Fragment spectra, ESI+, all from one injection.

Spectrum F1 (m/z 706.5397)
184.074, 1000 [C5H15NO4P+]
86.097, 175 [C5H12N+]
706.541, 150 [C38H77NO8P+ precursor]
125.000, 102 [C2H6O4P+]
60.082, 30
ID: Fragments are those of a phosphatidylcholine. Mass fits PC 30:0, C38H76NO8P, as [M+H]+. Sum composition; the individual chains are not resolved. Retention time: 491 s.

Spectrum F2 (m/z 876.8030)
577.521, 1000 [C37H69O4+]
603.536, 510 [C39H71O4+]
95.086, 379 [C7H11+]
81.070, 335 [C6H9+]
83.086, 315 [C6H11+]
69.071, 228 [C5H9+]
67.055, 211 [C5H7+]
71.086, 195 [C5H11+]
97.102, 186 [C7H13+]
121.102, 186 [C9H13+]
578.522, 168
109.101, 129 [C8H13+]
123.117, 115 [C9H15+]
135.117, 109 [C10H15+]
876.795, 96 [C55H106NO6+ precursor]
657.629, 84
85.102, 79 [C6H13+]
413.069, 73
149.133, 70 [C11H17+]
86.097, 70
139.985, 67
240.181, 66
269.206, 65
254.060, 63
63.967, 63
79.056, 63 [C6H7+]
86.103, 58
83.091, 57
ID: [M+NH4]+ of TG 52:2, C55H102O6 (rule-based lipid annotation). Retention time: 497 s.

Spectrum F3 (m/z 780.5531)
184.074, 1000
780.555, 494 [C42H80NNaO8P+ precursor]
86.097, 323 [C5H12N+]
146.982, 234 [C2H5NaO4P+]
125.000, 108
597.487, 56
721.480, 54 [C39H71NaO8P+ loss of C3H9N]
81.071, 49 [C6H9+]
95.086, 43 [C7H11+]
60.082, 41 [C3H10N+]
67.055, 39
575.505, 33
69.071, 31
ID: The ion is C42H80NNaO8P+. Likely class: Glycerophospholipids. This ion alone may not settle the call. (p = 0.98). Retention time: 506 s.

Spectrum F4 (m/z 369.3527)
369.353, 1000 [C27H45+ precursor]
147.117, 357 [C11H15+]
109.102, 293 [C8H13+]
81.071, 277 [C6H9+]
95.086, 243 [C7H11+]
161.133, 173 [C12H17+]
83.086, 171 [C6H11+]
135.117, 166 [C10H15+]
215.181, 137 [C16H23+ loss of C11H22]
121.102, 133 [C9H13+]
69.071, 128 [C5H9+]
149.133, 128 [C11H17+]
119.086, 120 [C9H11+]
175.148, 113 [C13H19+ loss of C14H26]
67.055, 110 [C5H7+]
133.102, 107 [C10H13+]
107.086, 105 [C8H11+]
189.164, 101 [C14H21+ loss of C13H24]
93.070, 100 [C7H9+]
123.117, 77 [C9H15+]
105.070, 72 [C8H9+]
57.071, 72 [C4H9+]
203.180, 70 [C15H23+ loss of C12H22]
259.244, 70 [C19H31+ loss of C8H14]
97.102, 67 [C7H13+]
74.097, 59
55.055, 57 [C4H7+]
201.164, 56 [C15H21+ loss of C12H24]
71.086, 51 [C5H11+]
216.855, 51
176.966, 49
91.068, 49
111.096, 48
161.809, 48
62.025, 43
ID: The ion is C27H45+. Likely class: Steroids and steroid derivatives. (p = 1.00). Retention time: 504 s.

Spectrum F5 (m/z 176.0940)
135.079, 1000
134.072, 551 [C7H8N3+ loss of CH2N2]
82.053, 257
94.053, 256
176.093, 159 [C8H10N5+ precursor]
136.075, 137
95.061, 128 [C5H7N2+ loss of C3H3N3]
93.045, 102 [C5H5N2+ loss of C3H5N3]
68.050, 84 [C4H6N+ loss of C4H4N4]
108.069, 61
149.083, 55 [C7H9N4+ loss of HCN]
120.056, 53 [C6H6N3+ loss of C2H4N2]
67.043, 50
161.083, 43
136.086, 38
86.024, 36
109.040, 35
83.061, 33
ID: The ion is C8H10N5+. (p = 0.99). Retention time: 493 s.

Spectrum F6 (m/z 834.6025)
184.074, 1000 [C5H15NO4P+]
91.058, 220
834.598, 172 [C48H85NO8P+ precursor]
86.097, 170 [C5H12N+]
299.062, 138
73.048, 123
355.071, 122
125.000, 94 [C2H6O4P+]
359.029, 88
264.269, 84 [C18H34N+]
285.011, 77
371.102, 74
223.064, 62
225.043, 62
356.072, 55
167.056, 55
429.088, 51
60.082, 43 [C3H10N+]
430.091, 33
ID: Fragments are those of a phosphatidylcholine. Mass fits PC 40:6, C48H84NO8P, as [M+H]+. Retention time: 501 s.

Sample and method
Organism: Homo sapiens
Sample metadata: method: positive mode LC-MS, Q Exactive; material: cancer cell extract; treatment: sham control
Title: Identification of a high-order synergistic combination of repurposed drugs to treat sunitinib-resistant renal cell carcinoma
